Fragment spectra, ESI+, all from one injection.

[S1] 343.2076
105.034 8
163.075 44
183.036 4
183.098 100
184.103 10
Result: Composition C16H32NaO6+; not identified further. Estimated probability 0.97. RT = 1.4 min.
Annotated peaks: 183.098 C8H16NaO3+; 163.075 C10H11O2+; 105.034 C7H5O+

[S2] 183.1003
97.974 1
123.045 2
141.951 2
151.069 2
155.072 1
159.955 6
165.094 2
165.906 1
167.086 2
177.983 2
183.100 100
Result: Unknown. RT = 1.6 min

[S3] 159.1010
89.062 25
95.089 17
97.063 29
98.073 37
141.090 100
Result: Likely formula C8H14O3 ([M+H]+, ion C8H15O3+). Estimated probability 0.90. RT = 1.9 min.
Ranked candidates for C8H14O3 [M+H]+: 3-Oxooctanoic acid, CCCCCC(=O)CC(=O)O 0.07; cyclopropyl(1,4-dioxan-2-yl)methanol, OC(C1CC1)C1COCCO1 0.04; something else 0.89
Annotated peaks: 141.090 C8H13O2+; 97.063 C6H9O+

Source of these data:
Source: Homo sapiens
Acquired on: maXis
Method: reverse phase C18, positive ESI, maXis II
Clinical group: deceased
Extract: 80% methanol
Treatment: decomposition of donor body outdoors
Material: skin swab
Project: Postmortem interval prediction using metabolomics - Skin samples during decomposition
